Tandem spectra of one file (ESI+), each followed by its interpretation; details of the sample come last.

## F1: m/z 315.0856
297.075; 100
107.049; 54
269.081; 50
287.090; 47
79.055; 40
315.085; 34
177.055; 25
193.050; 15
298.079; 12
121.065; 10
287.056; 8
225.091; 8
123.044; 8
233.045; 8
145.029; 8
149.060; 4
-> Fragments: 297.075 C17H13O5+, 269.081 C16H13O4+, 107.049 C7H7O+. Composition C17H15O6+; not identified further. Estimated probability 1.00. RT 247 s.

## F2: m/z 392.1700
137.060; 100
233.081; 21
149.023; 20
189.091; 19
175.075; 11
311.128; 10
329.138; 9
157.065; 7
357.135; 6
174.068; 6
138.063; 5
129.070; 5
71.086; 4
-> Fragments: 329.138 C19H21O5+, 311.128 C19H19O4+, 233.081 C13H13O4+, 189.091 C12H13O2+, 175.075 C11H11O2+, 137.060 C8H9O2+. Tentative: Nortrachelogenin (C20H22O7, [M+NH4]+), COc1cc(CC2COC(=O)C2(O)Cc2ccc(O)c(OC)c2)ccc1O, or a close isomer. Class: Lignans, neolignans and related compounds > Furanoid lignans. RT 249 s.

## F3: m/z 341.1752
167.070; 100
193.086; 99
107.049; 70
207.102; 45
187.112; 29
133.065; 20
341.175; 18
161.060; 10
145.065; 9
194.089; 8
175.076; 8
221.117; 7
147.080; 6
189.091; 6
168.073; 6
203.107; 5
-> Peaks explained: 193.086 C11H13O3+, 167.070 C9H11O3+. Composition C21H25O4+; not identified further. Estimated probability 0.99. RT 248 s.

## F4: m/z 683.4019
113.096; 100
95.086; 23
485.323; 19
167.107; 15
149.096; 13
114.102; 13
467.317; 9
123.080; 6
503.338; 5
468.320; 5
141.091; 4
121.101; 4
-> Assigned ions: 167.107 C10H15O2+, 113.096 C7H13O+, 95.086 C7H11+. C36H59O12+; most likely C36H58O12 as [M+H]+. No structure assigned. Class: Steroids and steroid derivatives. Estimated probability 0.91. RT 247 s.

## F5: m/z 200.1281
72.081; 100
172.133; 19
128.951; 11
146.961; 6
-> Main product ions: 172.133 C9H18NO2+, 72.081 C4H10N+. Composition C10H18NO3+; not identified further. Class: Carboxylic acids and derivatives. Estimated probability 0.99. RT 241 s.

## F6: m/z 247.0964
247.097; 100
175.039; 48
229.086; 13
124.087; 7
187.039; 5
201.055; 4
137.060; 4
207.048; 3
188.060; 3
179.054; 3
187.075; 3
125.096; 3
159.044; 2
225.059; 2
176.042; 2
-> Fragments: 229.086 C14H13O3+, 187.039 C11H7O3+, 175.039 C10H7O3+. C14H15O4+; most likely C14H14O4 as [M+H]+. No structure assigned. Class: Coumarins and derivatives. Estimated probability 0.94. RT 245 s.
Structure candidates for C14H14O4 [M+H]+, most likely first: CC1(C)Oc2ccc3ccc(=O)oc3c2CC1O 0.28; columbianetin, CC(C)(O)C1Cc2c(ccc3ccc(=O)oc23)O1 0.14; CC1(CO)CCc2c(ccc3ccc(=O)oc23)O1 0.11; CC(CO)C1Cc2c(ccc3ccc(=O)oc23)O1 (in silico) 0.08; CC1(C)OC1Cc1c(O)ccc2ccc(=O)oc12 0.03; not listed 0.36

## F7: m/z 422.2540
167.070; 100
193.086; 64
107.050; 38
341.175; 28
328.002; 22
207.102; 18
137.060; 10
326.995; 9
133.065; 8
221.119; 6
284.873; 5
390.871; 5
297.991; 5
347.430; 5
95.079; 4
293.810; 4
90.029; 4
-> Main product ions: 193.086 C11H13O3+, 167.070 C9H11O3+. C23H36NO6+; most likely C23H32O6 as [M+NH4]+. No structure assigned. Class: Diarylheptanoids. Estimated probability 0.98. RT 245 s.

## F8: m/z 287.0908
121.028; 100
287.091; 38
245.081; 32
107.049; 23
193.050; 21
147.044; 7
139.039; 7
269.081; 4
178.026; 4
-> Fragments: 245.081 C14H13O4+, 121.028 C7H5O2+. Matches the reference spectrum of licochalcone B. Formula C16H14O5, ion [M+H]+, structure COc1c(C=CC(=O)c2ccc(O)cc2)ccc(O)c1O. Compound class: Phenylpropanoids and polyketides / Linear 1,3-diarylpropanoids. RT 240 s.

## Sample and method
MS platform: Q-Exactive plus
Preparation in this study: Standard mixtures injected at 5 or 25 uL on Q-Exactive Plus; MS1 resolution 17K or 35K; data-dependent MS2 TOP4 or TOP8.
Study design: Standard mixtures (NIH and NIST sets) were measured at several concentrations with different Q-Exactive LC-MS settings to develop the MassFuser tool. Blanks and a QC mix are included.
This injection: method: MS1 resolution 17K, TOP4; dose: concentration level 1; run type: standard; material: NIH standard mixture
Project: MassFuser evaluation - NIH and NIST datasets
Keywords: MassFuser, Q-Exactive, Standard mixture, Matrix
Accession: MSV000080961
